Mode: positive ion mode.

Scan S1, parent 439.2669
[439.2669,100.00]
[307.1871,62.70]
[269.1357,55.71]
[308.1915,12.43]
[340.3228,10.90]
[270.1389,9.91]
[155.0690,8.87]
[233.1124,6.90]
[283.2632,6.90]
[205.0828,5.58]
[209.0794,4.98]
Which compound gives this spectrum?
C22H40NaO7+; most likely C22H40O7 as [M+Na]+. No structure assigned. RT = 3.6 min.
Annotated peaks: 205.0828: C10H14NaO3+; 269.1357: C12H22NaO5+; 283.2632: C18H35O2+; 307.1871: C16H28NaO4+; 439.2669: C22H40NaO7+ (precursor)

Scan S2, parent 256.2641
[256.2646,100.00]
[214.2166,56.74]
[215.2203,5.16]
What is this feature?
Ion formula C16H34NO+; adduct and structure open. RT = 3.8 min.
Annotated peaks: 214.2166: C13H28NO+ loss of C3H6; 256.2646: C16H34NO+ (precursor)
Ranked candidates for C16H33NO [M+H]+: N-propan-2-yltridecanamide, CCCCCCCCCCCCC(=O)NC(C)C 21%; 10-methyl-N-propan-2-yldodecanamide, CCC(C)CCCCCCCCC(=O)NC(C)C 7%; 11-methyl-N-propan-2-yldodecanamide, CC(C)CCCCCCCCCC(=O)NC(C)C 6%; N-propyltridecanamide, CCCCCCCCCCCCC(=O)NCCC 3%; something else 63%

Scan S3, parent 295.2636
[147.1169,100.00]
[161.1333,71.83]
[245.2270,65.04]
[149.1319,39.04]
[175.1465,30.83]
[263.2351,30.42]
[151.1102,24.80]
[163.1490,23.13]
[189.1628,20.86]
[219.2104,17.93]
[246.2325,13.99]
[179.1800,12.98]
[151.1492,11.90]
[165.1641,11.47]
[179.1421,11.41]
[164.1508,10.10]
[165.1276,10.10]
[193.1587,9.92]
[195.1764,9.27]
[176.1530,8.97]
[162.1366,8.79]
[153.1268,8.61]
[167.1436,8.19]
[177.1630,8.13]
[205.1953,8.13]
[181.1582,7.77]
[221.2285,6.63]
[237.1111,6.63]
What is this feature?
C19H35O2+; most likely C19H34O2 as [M+H]+. No structure assigned. Likely class: Fatty Acyls. RT = 3.9 min.
Annotated peaks: 147.1169: C11H15+; 149.1319: C11H17+; 153.1268: C10H17O+; 161.1333: C12H17+; 163.1490: C12H19+; 165.1276: C11H17O+; 165.1641: C12H21+; 167.1436: C11H19O+; 177.1630: C13H21+; 179.1421: C12H19O+; 179.1800: C13H23+; 181.1582: C12H21O+; 193.1587: C13H21O+; 205.1953: C15H25+ loss of C4H10O2; 219.2104: C16H27+ loss of C3H8O2; 245.2270: C18H29+ loss of CH6O2

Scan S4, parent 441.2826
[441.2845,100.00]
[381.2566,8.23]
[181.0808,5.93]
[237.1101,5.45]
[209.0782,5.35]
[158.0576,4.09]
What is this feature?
Not annotated. RT = 4.1 min

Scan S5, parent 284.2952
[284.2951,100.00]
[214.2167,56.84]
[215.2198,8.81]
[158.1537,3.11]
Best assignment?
Ion formula C18H38NO+; adduct and structure open. Likely class: Fatty Acyls. RT = 4.4 min.
Annotated peaks: 158.1537: C9H20NO+; 214.2167: C13H28NO+ loss of C5H10; 284.2951: C18H38NO+ (precursor)

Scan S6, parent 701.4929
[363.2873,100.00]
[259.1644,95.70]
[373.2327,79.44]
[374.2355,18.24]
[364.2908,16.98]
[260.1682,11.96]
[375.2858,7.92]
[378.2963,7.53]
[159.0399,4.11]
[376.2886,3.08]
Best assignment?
Not annotated. RT = 4.6 min

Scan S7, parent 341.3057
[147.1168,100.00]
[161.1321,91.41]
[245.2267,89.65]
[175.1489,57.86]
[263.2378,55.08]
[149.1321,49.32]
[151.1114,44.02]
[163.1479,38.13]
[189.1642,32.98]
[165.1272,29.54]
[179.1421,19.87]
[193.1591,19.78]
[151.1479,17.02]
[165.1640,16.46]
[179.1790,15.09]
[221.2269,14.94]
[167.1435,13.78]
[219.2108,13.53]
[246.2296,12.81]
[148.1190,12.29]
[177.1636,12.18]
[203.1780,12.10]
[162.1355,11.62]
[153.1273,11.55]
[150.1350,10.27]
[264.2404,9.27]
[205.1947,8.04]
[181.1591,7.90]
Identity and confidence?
C21H41O3+; most likely C21H40O3 as [M+H]+. No structure assigned. RT = 4.6 min.
Annotated peaks: 147.1168: C11H15+; 149.1321: C11H17+; 151.1114: C10H15O+; 151.1479: C11H19+; 153.1273: C10H17O+; 161.1321: C12H17+; 163.1479: C12H19+; 165.1272: C11H17O+; 165.1640: C12H21+; 167.1435: C11H19O+; 175.1489: C13H19+; 177.1636: C13H21+; 179.1421: C12H19O+; 179.1790: C13H23+; 181.1591: C12H21O+; 221.2269: C16H29+; 245.2267: C18H29+ loss of C3H12O3
Ranked candidates for C21H40O3 [M+H]+: 12-propan-2-yloxyoctadec-9-enoic acid, CCCCCCC(CC=CCCCCCCCC(=O)O)OC(C)C 10%; something else 90%

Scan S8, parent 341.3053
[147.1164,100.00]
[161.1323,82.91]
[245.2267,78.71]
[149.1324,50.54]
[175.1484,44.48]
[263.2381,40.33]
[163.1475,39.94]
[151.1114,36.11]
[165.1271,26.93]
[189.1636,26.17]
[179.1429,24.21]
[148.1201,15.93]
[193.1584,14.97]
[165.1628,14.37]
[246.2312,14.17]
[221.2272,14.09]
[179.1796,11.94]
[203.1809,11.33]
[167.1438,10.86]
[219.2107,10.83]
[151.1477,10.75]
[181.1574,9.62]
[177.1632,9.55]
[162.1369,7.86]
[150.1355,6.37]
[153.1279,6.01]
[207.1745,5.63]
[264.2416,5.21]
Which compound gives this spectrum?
C21H41O3+; most likely C21H40O3 as [M+H]+. No structure assigned. RT = 4.7 min.
Annotated peaks: 147.1164: C11H15+; 149.1324: C11H17+; 151.1114: C10H15O+; 151.1477: C11H19+; 153.1279: C10H17O+; 161.1323: C12H17+; 163.1475: C12H19+; 165.1271: C11H17O+; 165.1628: C12H21+; 167.1438: C11H19O+; 175.1484: C13H19+; 177.1632: C13H21+; 179.1429: C12H19O+; 179.1796: C13H23+; 221.2272: C16H29+; 245.2267: C18H29+ loss of C3H12O3
Ranked candidates for C21H40O3 [M+H]+: 12-propan-2-yloxyoctadec-9-enoic acid, CCCCCCC(CC=CCCCCCCCC(=O)O)OC(C)C 10%; something else 90%

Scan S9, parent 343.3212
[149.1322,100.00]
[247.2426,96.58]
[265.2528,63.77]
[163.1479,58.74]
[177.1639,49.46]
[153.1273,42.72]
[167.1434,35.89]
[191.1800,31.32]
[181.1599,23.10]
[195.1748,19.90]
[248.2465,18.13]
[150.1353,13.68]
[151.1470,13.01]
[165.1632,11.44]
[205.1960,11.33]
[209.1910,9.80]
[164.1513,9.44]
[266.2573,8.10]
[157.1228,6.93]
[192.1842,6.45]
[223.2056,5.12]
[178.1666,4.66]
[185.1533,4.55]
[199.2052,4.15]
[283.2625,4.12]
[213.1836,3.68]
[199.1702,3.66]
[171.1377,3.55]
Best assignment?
C21H43O3+; most likely C21H42O3 as [M+H]+. No structure assigned. RT = 5.0 min.
Annotated peaks: 149.1322: C11H17+; 153.1273: C10H17O+; 157.1228: C9H17O2+; 163.1479: C12H19+; 165.1632: C12H21+; 167.1434: C11H19O+; 177.1639: C13H21+; 185.1533: C11H21O2+; 199.2052: C13H27O+; 247.2426: C18H31+ loss of C3H12O3; 265.2528: C18H33O+ loss of C3H10O2; 283.2625: C18H35O2+ loss of C3H8O

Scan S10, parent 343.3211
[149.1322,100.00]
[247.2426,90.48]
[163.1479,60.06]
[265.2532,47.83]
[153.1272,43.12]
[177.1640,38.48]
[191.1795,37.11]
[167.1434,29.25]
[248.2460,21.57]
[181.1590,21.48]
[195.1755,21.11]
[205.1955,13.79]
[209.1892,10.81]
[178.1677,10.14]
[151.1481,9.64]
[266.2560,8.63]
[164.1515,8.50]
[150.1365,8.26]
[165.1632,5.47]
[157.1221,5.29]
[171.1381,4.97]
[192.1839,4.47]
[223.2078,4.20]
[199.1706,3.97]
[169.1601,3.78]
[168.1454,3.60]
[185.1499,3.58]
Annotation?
C21H43O3+; most likely C21H42O3 as [M+H]+. No structure assigned. Likely class: Fatty Acyls. RT = 5.1 min.
Annotated peaks: 149.1322: C11H17+; 151.1481: C11H19+; 153.1272: C10H17O+; 157.1221: C9H17O2+; 163.1479: C12H19+; 165.1632: C12H21+; 167.1434: C11H19O+; 171.1381: C10H19O2+; 177.1640: C13H21+; 181.1590: C12H21O+; 247.2426: C18H31+ loss of C3H12O3; 265.2532: C18H33O+ loss of C3H10O2

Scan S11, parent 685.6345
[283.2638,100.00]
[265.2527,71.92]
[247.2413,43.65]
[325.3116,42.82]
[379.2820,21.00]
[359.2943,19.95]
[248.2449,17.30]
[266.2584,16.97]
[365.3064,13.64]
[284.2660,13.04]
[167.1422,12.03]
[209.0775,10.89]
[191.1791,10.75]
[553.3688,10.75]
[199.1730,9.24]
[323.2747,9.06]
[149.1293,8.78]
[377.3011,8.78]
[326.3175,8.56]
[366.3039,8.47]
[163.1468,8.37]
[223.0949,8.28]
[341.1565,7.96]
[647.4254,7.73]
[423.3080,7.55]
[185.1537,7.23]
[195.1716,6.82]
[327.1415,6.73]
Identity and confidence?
Ion formula C42H85O6+; adduct and structure open. RT = 5.1 min.
Annotated peaks: 167.1422: C11H19O+; 185.1537: C11H21O2+; 191.1791: C14H23+; 247.2413: C18H31+; 265.2527: C18H33O+; 283.2638: C18H35O2+; 359.2943: C24H39O2+

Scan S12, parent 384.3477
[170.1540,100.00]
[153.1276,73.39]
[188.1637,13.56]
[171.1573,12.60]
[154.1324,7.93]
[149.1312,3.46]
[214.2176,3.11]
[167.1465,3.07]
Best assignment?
Ion formula C23H46NO3+; adduct and structure open. RT = 5.3 min.
Annotated peaks: 153.1276: C10H17O+; 170.1540: C10H20NO+; 188.1637: C10H22NO2+

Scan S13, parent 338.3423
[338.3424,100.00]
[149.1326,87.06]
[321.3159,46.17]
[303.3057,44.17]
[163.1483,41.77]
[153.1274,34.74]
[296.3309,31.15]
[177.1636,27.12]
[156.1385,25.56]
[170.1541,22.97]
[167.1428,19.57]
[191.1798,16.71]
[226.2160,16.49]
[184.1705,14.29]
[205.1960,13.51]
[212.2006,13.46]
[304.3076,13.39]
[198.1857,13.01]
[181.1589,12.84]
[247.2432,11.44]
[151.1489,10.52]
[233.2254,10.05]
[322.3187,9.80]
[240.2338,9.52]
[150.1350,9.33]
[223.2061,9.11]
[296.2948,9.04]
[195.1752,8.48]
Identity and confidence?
C22H44NO+; most likely C22H43NO as [M+H]+. No structure assigned. RT = 5.7 min.
Annotated peaks: 149.1326: C11H17+; 151.1489: C11H19+; 153.1274: C10H17O+; 156.1385: C9H18NO+; 163.1483: C12H19+; 167.1428: C11H19O+; 170.1541: C10H20NO+; 177.1636: C13H21+; 181.1589: C12H21O+; 184.1705: C11H22NO+; 195.1752: C13H23O+; 198.1857: C12H24NO+; 212.2006: C13H26NO+; 223.2061: C15H27O+; 226.2160: C14H28NO+; 296.2948: C19H38NO+ loss of C3H6; 296.3309: C20H42N+ loss of C2H2O; 321.3159: C22H41O+ loss of NH3; 338.3424: C22H44NO+ (precursor)

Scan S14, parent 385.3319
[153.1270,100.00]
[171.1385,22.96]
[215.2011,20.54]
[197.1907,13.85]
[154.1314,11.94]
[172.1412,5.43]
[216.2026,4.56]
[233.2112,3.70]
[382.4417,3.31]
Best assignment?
[M+H]+ of C23H44O4: 2-hydroxy myristic acid-C9:0, CCCCCCCCCCCC(CC(=O)O)OC(=O)CCCCCCCC, or an isomer much like it. RT = 5.8 min.
Annotated peaks: 153.1270: C10H17O+; 171.1385: C10H19O2+; 197.1907: C13H25O+; 215.2011: C13H27O2+
Ranked candidates for C23H44O4 [M+H]+: 3-tridecanoyloxydecanoic acid, CCCCCCCCCCCCC(=O)OC(CCCCCCC)CC(=O)O 30%; 2-hydroxy myristic acid-C9:0, CCCCCCCCCCCC(CC(=O)O)OC(=O)CCCCCCCC 9%; something else 61%

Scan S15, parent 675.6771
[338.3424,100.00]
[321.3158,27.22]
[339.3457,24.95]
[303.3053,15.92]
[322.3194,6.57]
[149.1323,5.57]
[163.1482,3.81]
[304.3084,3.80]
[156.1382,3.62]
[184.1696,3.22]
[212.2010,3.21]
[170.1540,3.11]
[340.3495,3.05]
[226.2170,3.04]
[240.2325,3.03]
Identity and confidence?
Ion formula C44H87N2O2+; adduct and structure open. Likely class: Fatty Acyls. RT = 5.8 min.
Annotated peaks: 149.1323: C11H17+; 303.3053: C22H39+; 321.3158: C22H41O+; 338.3424: C22H44NO+

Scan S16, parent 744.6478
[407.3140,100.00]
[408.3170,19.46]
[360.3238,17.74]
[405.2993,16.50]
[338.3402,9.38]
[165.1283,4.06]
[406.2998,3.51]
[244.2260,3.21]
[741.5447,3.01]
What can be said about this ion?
No confident match or formula. RT = 5.8 min

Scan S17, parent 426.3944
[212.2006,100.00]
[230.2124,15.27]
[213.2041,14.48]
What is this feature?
C26H52NO3+; most likely C26H51NO3 as [M+H]+. No structure assigned. Likely class: Fatty Acyls. RT = 5.9 min.
Annotated peaks: 212.2006: C13H26NO+
Ranked candidates for C26H51NO3 [M+H]+: CCCCCCCCCCCCC(=O)OC(CCCCCCCCCC)CC(N)=O (in silico) 12%; something else 88%

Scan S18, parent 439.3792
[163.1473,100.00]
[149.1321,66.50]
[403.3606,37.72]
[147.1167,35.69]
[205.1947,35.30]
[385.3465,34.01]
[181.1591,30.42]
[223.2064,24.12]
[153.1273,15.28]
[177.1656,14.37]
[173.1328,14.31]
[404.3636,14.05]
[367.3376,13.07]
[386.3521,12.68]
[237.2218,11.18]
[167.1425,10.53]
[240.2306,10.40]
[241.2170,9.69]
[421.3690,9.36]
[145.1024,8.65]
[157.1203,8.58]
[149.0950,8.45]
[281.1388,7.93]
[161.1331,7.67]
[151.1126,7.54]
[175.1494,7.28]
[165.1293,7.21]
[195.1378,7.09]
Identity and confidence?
C27H51O4+; most likely C27H50O4 as [M+H]+. No structure assigned. RT = 6.0 min.
Annotated peaks: 147.1167: C11H15+; 149.0950: C10H13O+; 149.1321: C11H17+; 151.1126: C10H15O+; 153.1273: C10H17O+; 161.1331: C12H17+; 163.1473: C12H19+; 167.1425: C11H19O+; 173.1328: C13H17+; 181.1591: C12H21O+; 195.1378: C12H19O2+; 205.1947: C15H25+; 223.2064: C15H27O+; 237.2218: C16H29O+; 241.2170: C15H29O2+; 385.3465: C27H45O+ loss of 3 H2O
Ranked candidates for C27H50O4 [M+H]+: C=CCCCCCCCCCC(=O)OCCCCCCCCCCCCCCC(=O)O 18%; 3-undec-10-enoyloxyhexadecanoic acid, C=CCCCCCCCCC(=O)OC(CCCCCCCCCCCCC)CC(=O)O 4%; C=CCCCCCCCCCC(=O)OC(CCCCCCCCCCCC)CC(=O)O (in silico) 3%; something else 75%

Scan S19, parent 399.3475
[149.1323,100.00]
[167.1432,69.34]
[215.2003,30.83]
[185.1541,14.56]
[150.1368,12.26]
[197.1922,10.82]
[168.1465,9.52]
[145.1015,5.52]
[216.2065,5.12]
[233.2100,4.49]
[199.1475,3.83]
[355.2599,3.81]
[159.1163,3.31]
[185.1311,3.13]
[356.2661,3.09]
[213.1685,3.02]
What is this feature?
[M+H]+ of C24H46O4; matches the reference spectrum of CCCCCCCCCCCCC(=O)OC(CCCCCCCC)CC(=O)O. The spectrum does not place double bonds or branches. RT = 6.0 min.
Annotated peaks: 145.1015: C11H13+; 149.1323: C11H17+; 159.1163: C12H15+; 167.1432: C11H19O+; 185.1541: C11H21O2+; 199.1475: C15H19+; 215.2003: C13H27O2+

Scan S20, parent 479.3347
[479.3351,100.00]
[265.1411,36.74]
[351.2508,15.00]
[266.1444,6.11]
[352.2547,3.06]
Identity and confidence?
C26H48NaO6+; most likely C26H48O6 as [M+Na]+. No structure assigned. RT = 6.0 min.
Annotated peaks: 265.1411: C13H22NaO4+; 351.2508: C19H36NaO4+; 479.3351: C26H48NaO6+ (precursor)

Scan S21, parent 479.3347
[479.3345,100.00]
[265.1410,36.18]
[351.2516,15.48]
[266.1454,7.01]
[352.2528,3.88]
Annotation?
C26H48NaO6+; most likely C26H48O6 as [M+Na]+. No structure assigned. RT = 6.1 min.
Annotated peaks: 265.1410: C13H22NaO4+; 479.3345: C26H48NaO6+ (precursor)

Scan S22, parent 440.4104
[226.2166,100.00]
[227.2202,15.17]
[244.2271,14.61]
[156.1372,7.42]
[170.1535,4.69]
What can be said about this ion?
C27H54NO3+; most likely C27H53NO3 as [M+H]+. No structure assigned. RT = 6.1 min.
Annotated peaks: 156.1372: C9H18NO+; 170.1535: C10H20NO+; 226.2166: C14H28NO+; 244.2271: C14H30NO2+
Ranked candidates for C27H53NO3 [M+H]+: CCCCCCCCCCCCC(=O)NCCCCCCCCCCCCCC(=O)O (in silico) 7%; CCCCCCCCCCCCC(=O)OCCNC(=O)CCCCCCCCCCC (in silico) 5%; something else 88%

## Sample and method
MS platform: maXis
Preparation in this study: Chemically synthesized acyl ester mixtures; LC-MS/MS on Bruker maXis HD Q-ToF, Kinetex polar C18 column, water/acetonitrile with 0.1% formic acid gradient, positive mode.
Study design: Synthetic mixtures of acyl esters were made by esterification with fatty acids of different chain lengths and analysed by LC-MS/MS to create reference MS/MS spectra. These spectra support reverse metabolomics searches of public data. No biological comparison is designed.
Sample: method: LC-MS/MS, maXis Q-ToF, positive mode; run type: standard; material: synthetic acyl ester mixture with fatty acid C13:0
Title: Synthetic mixtures of acyl esters
